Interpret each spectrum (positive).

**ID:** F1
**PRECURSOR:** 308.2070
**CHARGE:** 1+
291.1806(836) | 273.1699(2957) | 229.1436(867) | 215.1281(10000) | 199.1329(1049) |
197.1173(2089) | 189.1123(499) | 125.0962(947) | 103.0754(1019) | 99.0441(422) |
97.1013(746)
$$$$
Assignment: Likely formula C14H26O6 ([M+NH4]+, ion C14H30NO6+). (p = 1.00). RT = 425 s.
Fragment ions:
- 97.1013 = C7H13+
- 99.0441 = C5H7O2+
- 103.0754 = C5H11O2+
- 125.0962 = C8H13O+
- 189.1123 = C9H17O4+
- 197.1173 = C11H17O3+
- 199.1329 = C11H19O3+
- 215.1281 = C11H19O4+
- 229.1436 = C12H21O4+
- 273.1699 = C14H25O5+
- 291.1806 = C14H27O6+
Possible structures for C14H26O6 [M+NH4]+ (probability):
- COCCOCCOC(=O)CCCCCCCC(=O)O (in silico) 0.13
- something else 0.87

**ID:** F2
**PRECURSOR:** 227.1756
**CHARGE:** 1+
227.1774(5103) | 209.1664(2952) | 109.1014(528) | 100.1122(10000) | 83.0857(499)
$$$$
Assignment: No annotation. RT = 416 s

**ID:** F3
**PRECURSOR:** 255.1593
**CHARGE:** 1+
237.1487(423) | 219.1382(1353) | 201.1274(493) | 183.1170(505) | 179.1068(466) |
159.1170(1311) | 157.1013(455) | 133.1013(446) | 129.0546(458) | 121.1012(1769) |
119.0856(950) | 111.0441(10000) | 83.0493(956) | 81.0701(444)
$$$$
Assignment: Ion formula C14H23O4+; adduct and structure open. (p = 1.00). RT = 425 s.
Fragment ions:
- 81.0701 = C6H9+
- 83.0493 = C5H7O+
- 111.0441 = C6H7O2+
- 119.0856 = C9H11+
- 121.1012 = C9H13+
- 129.0546 = C6H9O3+
- 133.1013 = C10H13+
- 157.1013 = C12H13+
- 159.1170 = C12H15+
- 179.1068 = C11H15O2+
- 183.1170 = C14H15+
- 201.1274 = C14H17O+
- 219.1382 = C14H19O2+
- 237.1487 = C14H21O3+

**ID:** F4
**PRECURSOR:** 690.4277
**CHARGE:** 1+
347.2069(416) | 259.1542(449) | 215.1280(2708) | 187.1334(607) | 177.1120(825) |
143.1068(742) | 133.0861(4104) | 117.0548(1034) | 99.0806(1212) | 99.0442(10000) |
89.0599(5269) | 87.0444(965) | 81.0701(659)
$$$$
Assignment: Likely formula C31H60O15 ([M+NH4]+, ion C31H64NO15+). Class: Organooxygen compounds. (p = 0.98). RT = 420 s.
Fragment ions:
- 81.0701 = C6H9+
- 87.0444 = C4H7O2+
- 89.0599 = C4H9O2+
- 99.0442 = C5H7O2+
- 99.0806 = C6H11O+
- 117.0548 = C5H9O3+
- 133.0861 = C6H13O3+
- 143.1068 = C8H15O2+
- 177.1120 = C8H17O4+
- 187.1334 = C10H19O3+
- 215.1280 = C11H19O4+
- 259.1542 = C13H23O5+
- 347.2069 = C17H31O7+
Possible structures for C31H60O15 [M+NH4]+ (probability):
- C#CCOCCOCCOCCOCCOCCOCCOCCOCCOCCOCCOCCOCCOCCOCCO 0.19
- C=CC(=O)OCCOCCOCCOCCOCCOCCOCCOCCOCCOCCOCCOCCOCCOCC 0.06
- something else 0.75

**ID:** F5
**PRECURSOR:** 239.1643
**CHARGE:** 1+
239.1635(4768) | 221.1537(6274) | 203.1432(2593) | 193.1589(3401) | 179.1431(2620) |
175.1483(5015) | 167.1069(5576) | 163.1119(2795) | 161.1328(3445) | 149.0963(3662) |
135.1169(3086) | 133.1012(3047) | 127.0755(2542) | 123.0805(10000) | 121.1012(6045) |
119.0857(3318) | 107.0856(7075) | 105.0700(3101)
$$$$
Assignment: Ion formula C14H23O3+; adduct and structure open. (p = 1.00). RT = 419 s.
Fragment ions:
- 105.0700 = C8H9+
- 107.0856 = C8H11+
- 119.0857 = C9H11+
- 121.1012 = C9H13+
- 123.0805 = C8H11O+
- 127.0755 = C7H11O2+
- 133.1012 = C10H13+
- 135.1169 = C10H15+
- 149.0963 = C10H13O+
- 161.1328 = C12H17+
- 163.1119 = C11H15O+
- 167.1069 = C10H15O2+
- 175.1483 = C13H19+
- 179.1431 = C12H19O+
- 193.1589 = C13H21O+
- 203.1432 = C14H19O+
- 221.1537 = C14H21O2+
- 239.1635 = C14H23O3+ precursor

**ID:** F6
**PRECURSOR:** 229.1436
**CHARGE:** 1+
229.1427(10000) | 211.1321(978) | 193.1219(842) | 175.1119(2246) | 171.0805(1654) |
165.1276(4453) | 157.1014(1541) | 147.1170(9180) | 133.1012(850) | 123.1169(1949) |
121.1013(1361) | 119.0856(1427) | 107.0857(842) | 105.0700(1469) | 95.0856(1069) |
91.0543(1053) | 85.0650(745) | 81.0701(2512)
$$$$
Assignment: Tentative: FA 12:2;O2 (C12H20O4, [M+H]+). Compound class: fatty acid. RT = 421 s.
Fragment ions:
- 81.0701 = C6H9+
- 85.0650 = C5H9O+
- 91.0543 = C7H7+
- 95.0856 = C7H11+
- 105.0700 = C8H9+
- 107.0857 = C8H11+
- 119.0856 = C9H11+
- 121.1013 = C9H13+
- 123.1169 = C9H15+
- 133.1012 = C10H13+
- 147.1170 = C11H15+
- 157.1014 = C12H13+
- 165.1276 = C11H17O+
- 175.1119 = C12H15O+
- 193.1219 = C12H17O2+
- 229.1427 = C12H21O4+ precursor

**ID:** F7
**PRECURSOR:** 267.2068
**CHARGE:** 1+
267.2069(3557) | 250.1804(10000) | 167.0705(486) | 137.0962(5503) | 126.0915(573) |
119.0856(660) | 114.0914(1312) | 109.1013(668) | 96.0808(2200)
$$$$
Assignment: Ion formula C15H27N2O2+; adduct and structure open. (p = 0.99). RT = 402 s.
Fragment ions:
- 96.0808 = C6H10N+
- 109.1013 = C8H13+
- 114.0914 = C6H12NO+
- 119.0856 = C9H11+
- 126.0915 = C7H12NO+
- 137.0962 = C9H13O+
- 250.1804 = C15H24NO2+
- 267.2069 = C15H27N2O2+ precursor

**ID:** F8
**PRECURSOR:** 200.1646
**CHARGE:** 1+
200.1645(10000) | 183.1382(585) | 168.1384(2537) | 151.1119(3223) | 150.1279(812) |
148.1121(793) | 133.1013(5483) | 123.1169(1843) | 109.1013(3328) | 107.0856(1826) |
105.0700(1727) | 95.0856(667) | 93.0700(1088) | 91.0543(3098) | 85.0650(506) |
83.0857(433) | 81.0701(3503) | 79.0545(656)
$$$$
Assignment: Ion formula C11H22NO2+; adduct and structure open. (p = 1.00). RT = 409 s.
Fragment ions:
- 79.0545 = C6H7+
- 81.0701 = C6H9+
- 83.0857 = C6H11+
- 85.0650 = C5H9O+
- 91.0543 = C7H7+
- 93.0700 = C7H9+
- 95.0856 = C7H11+
- 105.0700 = C8H9+
- 107.0856 = C8H11+
- 109.1013 = C8H13+
- 123.1169 = C9H15+
- 133.1013 = C10H13+
- 148.1121 = C10H14N+
- 150.1279 = C10H16N+
- 151.1119 = C10H15O+
- 168.1384 = C10H18NO+
- 183.1382 = C11H19O2+
- 200.1645 = C11H22NO2+ precursor

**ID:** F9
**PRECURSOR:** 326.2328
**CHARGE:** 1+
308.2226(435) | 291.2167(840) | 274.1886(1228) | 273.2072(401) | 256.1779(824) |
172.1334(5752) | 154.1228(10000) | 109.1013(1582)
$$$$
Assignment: Ion formula C18H32NO4+; adduct and structure open. (p = 1.00). RT = 417 s.
Fragment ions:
- 109.1013 = C8H13+
- 154.1228 = C9H16NO+
- 172.1334 = C9H18NO2+
- 273.2072 = C15H29O4+
- 308.2226 = C18H30NO3+

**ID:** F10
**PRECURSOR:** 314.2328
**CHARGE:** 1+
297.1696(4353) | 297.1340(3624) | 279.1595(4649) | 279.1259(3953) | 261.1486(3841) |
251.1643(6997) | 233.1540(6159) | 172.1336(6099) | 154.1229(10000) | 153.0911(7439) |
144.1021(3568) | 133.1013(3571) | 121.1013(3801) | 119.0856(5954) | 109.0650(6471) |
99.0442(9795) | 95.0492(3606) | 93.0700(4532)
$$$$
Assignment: Ion formula probably C17H32NO4+. (p = 0.64). RT = 414 s.
Fragment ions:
- 93.0700 = C7H9+
- 95.0492 = C6H7O+
- 99.0442 = C5H7O2+
- 109.0650 = C7H9O+
- 119.0856 = C9H11+
- 121.1013 = C9H13+
- 133.1013 = C10H13+
- 153.0911 = C9H13O2+
- 154.1229 = C9H16NO+
- 172.1336 = C9H18NO2+
- 233.1540 = C15H21O2+
- 251.1643 = C15H23O3+

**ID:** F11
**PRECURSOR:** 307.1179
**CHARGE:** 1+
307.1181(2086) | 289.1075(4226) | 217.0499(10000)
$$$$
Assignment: Likely formula C16H18O6 ([M+H]+, ion C16H19O6+). (p = 0.94). RT = 407 s.
Fragment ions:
- 217.0499 = C12H9O4+
- 289.1075 = C16H17O5+
- 307.1181 = C16H19O6+ precursor

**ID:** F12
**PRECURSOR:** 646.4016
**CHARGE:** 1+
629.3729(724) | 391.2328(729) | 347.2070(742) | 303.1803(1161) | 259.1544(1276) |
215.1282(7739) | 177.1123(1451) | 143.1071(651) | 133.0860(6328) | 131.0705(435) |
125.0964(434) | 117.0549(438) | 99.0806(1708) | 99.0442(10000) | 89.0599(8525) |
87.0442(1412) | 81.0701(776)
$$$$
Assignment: Likely formula C29H56O14 ([M+NH4]+, ion C29H60NO14+). Class: Carboxylic acids and derivatives. (p = 0.96). RT = 413 s.
Fragment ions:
- 81.0701 = C6H9+
- 87.0442 = C4H7O2+
- 89.0599 = C4H9O2+
- 99.0442 = C5H7O2+
- 99.0806 = C6H11O+
- 117.0549 = C5H9O3+
- 125.0964 = C8H13O+
- 131.0705 = C6H11O3+
- 133.0860 = C6H13O3+
- 143.1071 = C8H15O2+
- 177.1123 = C8H17O4+
- 215.1282 = C11H19O4+
- 259.1544 = C13H23O5+
- 303.1803 = C15H27O6+
- 347.2070 = C17H31O7+
Possible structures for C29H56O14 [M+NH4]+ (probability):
- C#CCOCCOCCOCCOCCOCCOCCOCCOCCOCCOCCOCCOCCOCCO 0.21
- something else 0.79

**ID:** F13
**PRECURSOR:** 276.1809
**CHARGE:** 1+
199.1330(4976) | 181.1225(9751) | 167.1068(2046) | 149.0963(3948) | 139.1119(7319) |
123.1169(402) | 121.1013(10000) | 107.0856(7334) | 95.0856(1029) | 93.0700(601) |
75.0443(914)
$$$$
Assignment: Ion formula C13H26NO5+; adduct and structure open. (p = 1.00). RT = 424 s.
Fragment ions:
- 75.0443 = C3H7O2+
- 93.0700 = C7H9+
- 95.0856 = C7H11+
- 107.0856 = C8H11+
- 121.1013 = C9H13+
- 123.1169 = C9H15+
- 139.1119 = C9H15O+
- 149.0963 = C10H13O+
- 167.1068 = C10H15O2+
- 181.1225 = C11H17O2+
- 199.1330 = C11H19O3+

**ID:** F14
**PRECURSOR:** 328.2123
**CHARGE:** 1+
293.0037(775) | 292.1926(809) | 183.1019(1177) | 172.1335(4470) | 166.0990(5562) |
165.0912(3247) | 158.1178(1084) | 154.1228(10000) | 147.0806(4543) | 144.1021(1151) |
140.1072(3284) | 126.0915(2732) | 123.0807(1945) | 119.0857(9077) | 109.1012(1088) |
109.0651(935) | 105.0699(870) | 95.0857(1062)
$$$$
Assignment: Ion formula C17H30NO5+; adduct and structure open. (p = 0.91). RT = 409 s.
Fragment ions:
- 95.0857 = C7H11+
- 105.0699 = C8H9+
- 109.0651 = C7H9O+
- 109.1012 = C8H13+
- 119.0857 = C9H11+
- 123.0807 = C8H11O+
- 126.0915 = C7H12NO+
- 140.1072 = C8H14NO+
- 144.1021 = C7H14NO2+
- 147.0806 = C10H11O+
- 154.1228 = C9H16NO+
- 158.1178 = C8H16NO2+
- 165.0912 = C10H13O2+
- 166.0990 = C10H14O2+•
- 172.1335 = C9H18NO2+
- 183.1019 = C10H15O3+

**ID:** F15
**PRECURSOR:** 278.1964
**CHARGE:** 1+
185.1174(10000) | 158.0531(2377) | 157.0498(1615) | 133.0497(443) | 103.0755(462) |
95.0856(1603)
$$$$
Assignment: Likely formula C13H24O5 ([M+NH4]+, ion C13H28NO5+). (p = 0.95). RT = 415 s.
Fragment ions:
- 95.0856 = C7H11+
- 103.0755 = C5H11O2+
- 133.0497 = C5H9O4+
- 185.1174 = C10H17O3+
Possible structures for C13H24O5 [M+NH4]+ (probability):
- COCCOCCOC(=O)CCCCCC(C)=O (in silico) 0.12
- COCCOCCOC(=O)CCCCCCC=O (in silico) 0.05
- something else 0.83

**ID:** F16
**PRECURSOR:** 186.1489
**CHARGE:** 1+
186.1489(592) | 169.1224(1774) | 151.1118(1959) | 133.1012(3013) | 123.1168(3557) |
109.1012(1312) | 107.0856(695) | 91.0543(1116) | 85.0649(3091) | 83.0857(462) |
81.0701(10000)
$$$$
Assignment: Ion formula C10H20NO2+; adduct and structure open. (p = 1.00). RT = 409 s.
Fragment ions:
- 81.0701 = C6H9+
- 83.0857 = C6H11+
- 85.0649 = C5H9O+
- 91.0543 = C7H7+
- 107.0856 = C8H11+
- 109.1012 = C8H13+
- 123.1168 = C9H15+
- 133.1012 = C10H13+
- 151.1118 = C10H15O+
- 169.1224 = C10H17O2+
- 186.1489 = C10H20NO2+ precursor

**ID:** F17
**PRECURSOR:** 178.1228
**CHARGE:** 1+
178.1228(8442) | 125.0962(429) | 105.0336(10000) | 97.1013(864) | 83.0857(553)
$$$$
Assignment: Ion formula C11H16NO+; adduct and structure open. (p = 1.00). RT = 408 s.
Fragment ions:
- 83.0857 = C6H11+
- 97.1013 = C7H13+
- 105.0336 = C7H5O+
- 125.0962 = C8H13O+
- 178.1228 = C11H16NO+ precursor

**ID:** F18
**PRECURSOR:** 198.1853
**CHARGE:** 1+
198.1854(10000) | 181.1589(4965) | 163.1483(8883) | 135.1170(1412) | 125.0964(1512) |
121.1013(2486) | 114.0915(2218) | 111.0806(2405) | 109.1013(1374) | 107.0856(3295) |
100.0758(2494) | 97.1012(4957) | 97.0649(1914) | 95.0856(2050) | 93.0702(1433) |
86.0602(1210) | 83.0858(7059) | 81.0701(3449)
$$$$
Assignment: Ion formula C12H24NO+; adduct and structure open. (p = 1.00). RT = 410 s.
Fragment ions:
- 81.0701 = C6H9+
- 83.0858 = C6H11+
- 86.0602 = C4H8NO+
- 93.0702 = C7H9+
- 95.0856 = C7H11+
- 97.0649 = C6H9O+
- 97.1012 = C7H13+
- 100.0758 = C5H10NO+
- 107.0856 = C8H11+
- 109.1013 = C8H13+
- 111.0806 = C7H11O+
- 114.0915 = C6H12NO+
- 121.1013 = C9H13+
- 125.0964 = C8H13O+
- 135.1170 = C10H15+
- 163.1483 = C12H19+
- 181.1589 = C12H21O+
- 198.1854 = C12H24NO+ precursor

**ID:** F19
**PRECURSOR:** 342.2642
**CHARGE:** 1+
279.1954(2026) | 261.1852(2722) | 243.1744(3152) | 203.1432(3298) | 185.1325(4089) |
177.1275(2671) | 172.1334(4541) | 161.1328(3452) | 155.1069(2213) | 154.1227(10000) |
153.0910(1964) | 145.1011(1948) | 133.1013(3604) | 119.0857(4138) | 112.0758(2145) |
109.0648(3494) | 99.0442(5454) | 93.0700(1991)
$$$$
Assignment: Ion formula C19H36NO4+; adduct and structure open. Another ion of the same compound would help confirm this. (p = 0.91). RT = 413 s.
Fragment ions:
- 93.0700 = C7H9+
- 99.0442 = C5H7O2+
- 109.0648 = C7H9O+
- 112.0758 = C6H10NO+
- 119.0857 = C9H11+
- 133.1013 = C10H13+
- 145.1011 = C11H13+
- 153.0910 = C9H13O2+
- 154.1227 = C9H16NO+
- 155.1069 = C9H15O2+
- 161.1328 = C12H17+
- 172.1334 = C9H18NO2+
- 177.1275 = C12H17O+
- 185.1325 = C14H17+
- 243.1744 = C17H23O+
- 261.1852 = C17H25O2+
- 279.1954 = C17H27O3+

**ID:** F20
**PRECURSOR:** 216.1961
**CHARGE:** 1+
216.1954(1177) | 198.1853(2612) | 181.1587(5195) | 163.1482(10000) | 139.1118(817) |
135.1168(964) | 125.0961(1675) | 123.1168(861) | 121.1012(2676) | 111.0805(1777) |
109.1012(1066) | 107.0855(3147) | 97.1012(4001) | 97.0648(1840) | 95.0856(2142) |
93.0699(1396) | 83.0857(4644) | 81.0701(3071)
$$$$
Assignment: Ion formula C12H26NO2+; adduct and structure open. (p = 1.00). RT = 409 s.
Fragment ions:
- 81.0701 = C6H9+
- 83.0857 = C6H11+
- 93.0699 = C7H9+
- 95.0856 = C7H11+
- 97.0648 = C6H9O+
- 97.1012 = C7H13+
- 107.0855 = C8H11+
- 109.1012 = C8H13+
- 111.0805 = C7H11O+
- 121.1012 = C9H13+
- 123.1168 = C9H15+
- 135.1168 = C10H15+
- 139.1118 = C9H15O+
- 163.1482 = C12H19+
- 181.1587 = C12H21O+
- 198.1853 = C12H24NO+
- 216.1954 = C12H26NO2+ precursor

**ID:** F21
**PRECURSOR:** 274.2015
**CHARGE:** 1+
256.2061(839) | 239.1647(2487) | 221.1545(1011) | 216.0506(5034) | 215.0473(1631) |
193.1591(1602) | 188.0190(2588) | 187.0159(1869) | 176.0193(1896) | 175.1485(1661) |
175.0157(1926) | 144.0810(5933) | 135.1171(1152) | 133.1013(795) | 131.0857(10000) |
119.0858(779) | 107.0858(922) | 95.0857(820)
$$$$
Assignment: Ion formula C14H28NO4+; adduct and structure open. (p = 0.97). RT = 422 s.
Fragment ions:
- 95.0857 = C7H11+
- 107.0858 = C8H11+
- 119.0858 = C9H11+
- 131.0857 = C10H11+
- 133.1013 = C10H13+
- 135.1171 = C10H15+
- 175.1485 = C13H19+
- 193.1591 = C13H21O+
- 221.1545 = C14H21O2+
- 239.1647 = C14H23O3+

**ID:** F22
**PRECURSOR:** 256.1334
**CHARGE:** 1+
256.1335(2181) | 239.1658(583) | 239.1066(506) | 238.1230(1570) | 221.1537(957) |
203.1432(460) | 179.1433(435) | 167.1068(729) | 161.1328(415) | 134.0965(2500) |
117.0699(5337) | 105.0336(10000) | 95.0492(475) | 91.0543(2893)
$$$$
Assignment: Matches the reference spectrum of N-Benzoyl-L-phenylalaninol. Formula C16H17NO2, ion [M+H]+, structure O=C(NC(CO)Cc1ccccc1)c1ccccc1. Compound class: Benzenoids / Benzene and substituted derivatives. RT = 414 s.
Fragment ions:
- 91.0543 = C7H7+ benzyl/tropylium
- 95.0492 = C6H7O+
- 105.0336 = C7H5O+ benzoyl
- 117.0699 = C9H9+
- 134.0965 = C9H12N+
- 238.1230 = C16H16NO+
- 239.1066 = C16H15O2+
- 256.1335 = C16H18NO2+ precursor

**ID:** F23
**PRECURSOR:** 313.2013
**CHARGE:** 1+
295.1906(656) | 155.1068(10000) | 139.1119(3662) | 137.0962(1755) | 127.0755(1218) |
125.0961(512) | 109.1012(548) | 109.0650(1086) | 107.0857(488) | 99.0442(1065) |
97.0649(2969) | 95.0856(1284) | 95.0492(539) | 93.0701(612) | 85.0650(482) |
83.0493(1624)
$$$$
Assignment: Ion formula C17H29O5+; adduct and structure open. (p = 0.99). RT = 407 s.
Fragment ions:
- 83.0493 = C5H7O+
- 85.0650 = C5H9O+
- 93.0701 = C7H9+
- 95.0492 = C6H7O+
- 95.0856 = C7H11+
- 97.0649 = C6H9O+
- 99.0442 = C5H7O2+
- 107.0857 = C8H11+
- 109.0650 = C7H9O+
- 109.1012 = C8H13+
- 125.0961 = C8H13O+
- 127.0755 = C7H11O2+
- 137.0962 = C9H13O+
- 139.1119 = C9H15O+
- 155.1068 = C9H15O2+
- 295.1906 = C17H27O4+

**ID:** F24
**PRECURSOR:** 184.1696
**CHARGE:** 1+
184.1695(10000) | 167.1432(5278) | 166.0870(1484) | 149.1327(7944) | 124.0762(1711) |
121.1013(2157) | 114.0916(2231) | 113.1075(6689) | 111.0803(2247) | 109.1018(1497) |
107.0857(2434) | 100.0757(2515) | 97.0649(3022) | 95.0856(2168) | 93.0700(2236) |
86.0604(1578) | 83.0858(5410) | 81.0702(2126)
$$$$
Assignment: Ion formula C11H22NO+; adduct and structure open. (p = 1.00). RT = 402 s.
Fragment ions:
- 81.0702 = C6H9+
- 83.0858 = C6H11+
- 86.0604 = C4H8NO+
- 93.0700 = C7H9+
- 95.0856 = C7H11+
- 97.0649 = C6H9O+
- 100.0757 = C5H10NO+
- 107.0857 = C8H11+
- 109.1018 = C8H13+
- 111.0803 = C7H11O+
- 114.0916 = C6H12NO+
- 121.1013 = C9H13+
- 149.1327 = C11H17+
- 167.1432 = C11H19O+
- 184.1695 = C11H22NO+ precursor
Possible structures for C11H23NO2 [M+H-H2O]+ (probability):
- 3-hydroxyundecanamide, CCCCCCCCC(O)CC(N)=O 0.05
- something else 0.95

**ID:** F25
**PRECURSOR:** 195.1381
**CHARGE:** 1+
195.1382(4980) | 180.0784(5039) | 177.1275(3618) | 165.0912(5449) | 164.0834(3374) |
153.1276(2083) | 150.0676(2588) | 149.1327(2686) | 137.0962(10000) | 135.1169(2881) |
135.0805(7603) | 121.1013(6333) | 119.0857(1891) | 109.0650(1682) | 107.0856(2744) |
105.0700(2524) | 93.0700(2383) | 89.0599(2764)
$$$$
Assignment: Ion formula C12H19O2+; adduct and structure open. (p = 1.00). RT = 419 s.
Fragment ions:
- 93.0700 = C7H9+
- 105.0700 = C8H9+
- 107.0856 = C8H11+
- 109.0650 = C7H9O+
- 119.0857 = C9H11+
- 121.1013 = C9H13+
- 135.0805 = C9H11O+
- 135.1169 = C10H15+
- 137.0962 = C9H13O+
- 149.1327 = C11H17+
- 153.1276 = C10H17O+
- 165.0912 = C10H13O2+
- 177.1275 = C12H17O+
- 195.1382 = C12H19O2+ precursor

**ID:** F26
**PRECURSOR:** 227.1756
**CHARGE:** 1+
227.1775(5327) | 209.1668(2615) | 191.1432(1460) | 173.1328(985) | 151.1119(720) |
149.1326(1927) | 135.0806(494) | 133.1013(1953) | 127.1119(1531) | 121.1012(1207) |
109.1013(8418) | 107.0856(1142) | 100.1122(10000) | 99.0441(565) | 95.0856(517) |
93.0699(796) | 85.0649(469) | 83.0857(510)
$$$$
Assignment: Not annotated. RT = 408 s

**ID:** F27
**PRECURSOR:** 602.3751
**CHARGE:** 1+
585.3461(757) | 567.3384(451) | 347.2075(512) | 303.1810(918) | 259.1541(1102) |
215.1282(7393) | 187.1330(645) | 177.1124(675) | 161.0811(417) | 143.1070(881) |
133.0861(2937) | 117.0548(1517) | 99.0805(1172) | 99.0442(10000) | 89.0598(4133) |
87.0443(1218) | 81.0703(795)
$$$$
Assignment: Likely formula C27H52O13 ([M+NH4]+, ion C27H56NO13+). (p = 0.96). RT = 411 s.
Fragment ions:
- 81.0703 = C6H9+
- 87.0443 = C4H7O2+
- 89.0598 = C4H9O2+
- 99.0442 = C5H7O2+
- 99.0805 = C6H11O+
- 117.0548 = C5H9O3+
- 133.0861 = C6H13O3+
- 143.1070 = C8H15O2+
- 161.0811 = C7H13O4+
- 177.1124 = C8H17O4+
- 187.1330 = C10H19O3+
- 215.1282 = C11H19O4+
- 259.1541 = C13H23O5+
- 303.1810 = C15H27O6+
- 567.3384 = C27H51O12+

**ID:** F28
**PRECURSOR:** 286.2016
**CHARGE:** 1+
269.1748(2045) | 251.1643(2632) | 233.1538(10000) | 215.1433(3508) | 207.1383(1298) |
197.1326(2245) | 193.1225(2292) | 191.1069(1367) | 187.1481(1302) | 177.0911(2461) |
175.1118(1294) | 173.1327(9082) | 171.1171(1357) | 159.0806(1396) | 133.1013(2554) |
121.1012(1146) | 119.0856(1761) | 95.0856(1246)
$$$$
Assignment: Ion formula C15H28NO4+; adduct and structure open. (p = 1.00). RT = 408 s.
Fragment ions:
- 95.0856 = C7H11+
- 119.0856 = C9H11+
- 121.1012 = C9H13+
- 133.1013 = C10H13+
- 171.1171 = C13H15+
- 173.1327 = C13H17+
- 175.1118 = C12H15O+
- 187.1481 = C14H19+
- 191.1069 = C12H15O2+
- 193.1225 = C12H17O2+
- 197.1326 = C15H17+
- 207.1383 = C13H19O2+
- 215.1433 = C15H19O+
- 233.1538 = C15H21O2+
- 251.1643 = C15H23O3+
- 269.1748 = C15H25O4+

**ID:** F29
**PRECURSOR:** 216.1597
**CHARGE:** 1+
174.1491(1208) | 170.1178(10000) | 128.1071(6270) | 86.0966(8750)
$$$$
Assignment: Best structure, with high confidence: Ethyl 3-(N-butylacetamido)propionate, CCCCN(CCC(=O)OCC)C(C)=O (C11H21NO3, [M+H]+). (p = 0.96). RT = 426 s.
Fragment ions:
- 86.0966 = C5H12N+
- 128.1071 = C7H14NO+ (piece *CN(CCCC)C(C)=O)
- 170.1178 = C9H16NO2+
- 174.1491 = C9H20NO2+
Possible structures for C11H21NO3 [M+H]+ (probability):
- Ethyl 3-(N-butylacetamido)propionate, CCCCN(CCC(=O)OCC)C(C)=O 0.96
- something else 0.04

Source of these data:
Source given for the study: environmental samples
MS platform: Q Exactive
Study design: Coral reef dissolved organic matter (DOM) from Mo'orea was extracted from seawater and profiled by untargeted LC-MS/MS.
Setting: coral reef, Mo'orea
Method: Q Exactive LC-MS/MS, PPL extract
Material: seawater DOM (PPL extract)
Study: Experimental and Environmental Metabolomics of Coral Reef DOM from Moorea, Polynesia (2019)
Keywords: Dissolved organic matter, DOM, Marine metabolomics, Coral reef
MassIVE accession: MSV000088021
